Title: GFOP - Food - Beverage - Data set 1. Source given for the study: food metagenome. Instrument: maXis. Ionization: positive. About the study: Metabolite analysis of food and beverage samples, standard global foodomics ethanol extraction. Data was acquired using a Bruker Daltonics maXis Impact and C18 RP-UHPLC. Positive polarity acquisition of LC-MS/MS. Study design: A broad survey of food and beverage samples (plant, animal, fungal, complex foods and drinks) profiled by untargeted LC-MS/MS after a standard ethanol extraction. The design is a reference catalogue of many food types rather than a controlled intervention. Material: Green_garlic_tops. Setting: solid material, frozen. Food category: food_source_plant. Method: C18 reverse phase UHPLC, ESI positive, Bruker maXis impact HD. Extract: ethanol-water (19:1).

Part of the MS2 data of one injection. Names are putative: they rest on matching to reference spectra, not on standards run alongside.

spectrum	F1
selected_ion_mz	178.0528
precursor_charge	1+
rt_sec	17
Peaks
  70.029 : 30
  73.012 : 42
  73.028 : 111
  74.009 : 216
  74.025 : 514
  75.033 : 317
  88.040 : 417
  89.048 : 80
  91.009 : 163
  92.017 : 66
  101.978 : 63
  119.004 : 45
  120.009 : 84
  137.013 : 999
C6H11NO3S, [M+H]+: 2-amino-3-prop-2-enylsulfinylpropanoic acid or an isomer (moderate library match). C=CCS(=O)CC(N)C(=O)O.
Fragment ions: 120.009: C3H6NO2S+ (loss of C3H6O); 92.017: C2H6NOS+ (loss of C4H6O2); 88.040: C3H6NO2+ (loss of C3H6OS); 74.025: C2H4NO2+; 73.028: C3H5O2+; 70.029: C3H4NO+

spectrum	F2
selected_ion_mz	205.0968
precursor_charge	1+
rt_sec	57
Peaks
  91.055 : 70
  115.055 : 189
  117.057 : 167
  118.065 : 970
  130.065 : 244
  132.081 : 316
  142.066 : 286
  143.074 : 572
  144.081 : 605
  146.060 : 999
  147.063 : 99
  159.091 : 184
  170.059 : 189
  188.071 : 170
Tryptophan, C11H12N2O2, [M+H]+, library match (level 2). SMILES NC(Cc1c[nH]c2ccccc12)C(=O)O.
Fragment ions: 188.071: C11H10NO2+ (loss of NH3); 170.059: C11H8NO+ (loss of H2O + NH3); 159.091: C10H11N2+ tryptophan immonium; 146.060: C9H8NO+ (loss of C2H5NO); 144.081: C10H10N+ (loss of CH3NO2); 142.066: C10H8N+ (loss of CH5NO2); 132.081: C9H10N+ (loss of C2H3NO2); 130.065: C9H8N+ indolylmethyl (quinolinium); 118.065: C8H8N+ (loss of C3H5NO2); 115.055: C9H7+ (loss of C2H6N2O2); 91.055: C7H7+

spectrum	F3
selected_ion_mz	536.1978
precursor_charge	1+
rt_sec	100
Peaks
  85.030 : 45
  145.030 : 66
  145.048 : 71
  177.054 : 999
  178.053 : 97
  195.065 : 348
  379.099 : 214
The ion is C22H34NO14+.
Fragment ions: 195.065: C10H11O4+; 177.054: C10H9O3+; 145.048: C6H9O4+; 145.030: C9H5O2+; 85.030: C4H5O2+

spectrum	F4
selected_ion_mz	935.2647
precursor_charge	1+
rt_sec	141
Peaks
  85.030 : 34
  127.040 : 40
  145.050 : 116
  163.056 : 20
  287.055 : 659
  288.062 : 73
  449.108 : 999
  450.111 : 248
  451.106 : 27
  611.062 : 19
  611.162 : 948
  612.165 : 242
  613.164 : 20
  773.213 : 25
C39H51O26+; most likely C39H50O26 as [M+H]+. No structure assigned. Class: Flavonoids.
Chance of each structure for C39H50O26 [M+H]+: O=c1c(OC2OC(COC3OC(CO)C(O)C(O)C3O)C(O)C(O)C2O)c(-c2ccc(OC3OC(CO)C(O)C(O)C3O)cc2)oc2cc(OC3OC(CO)C(O)C(O)C3O)cc(O)c12 0.10; O=c1c(OC2OC(CO)C(O)C(O)C2OC2OC(CO)C(O)C(O)C2O)c(-c2ccc(O)cc2)oc2cc(OC3OC(CO)C(O)C(O)C3OC3OC(CO)C(O)C(O)C3O)cc(O)c12 0.06; other 0.84
Fragment ions: 611.162: C27H31O16+; 287.055: C15H11O6+; 145.050: C6H9O4+

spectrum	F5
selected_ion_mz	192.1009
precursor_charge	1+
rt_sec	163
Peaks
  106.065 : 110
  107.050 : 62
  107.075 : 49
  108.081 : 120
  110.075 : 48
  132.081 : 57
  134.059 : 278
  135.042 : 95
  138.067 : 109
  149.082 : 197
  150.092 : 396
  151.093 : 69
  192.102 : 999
The ion is C11H14NO2+. Class: Pyridines and derivatives.
Fragment ions: 192.102: C11H14NO2+ (precursor); 150.092: C9H12NO+ (loss of C2H2O); 134.059: C8H8NO+ (loss of C3H6O); 132.081: C9H10N+ (loss of C2H4O2); 108.081: C7H10N+ (loss of C4H4O2); 107.050: C7H7O+ (loss of C4H7NO); 106.065: C7H8N+ (loss of C4H6O2)
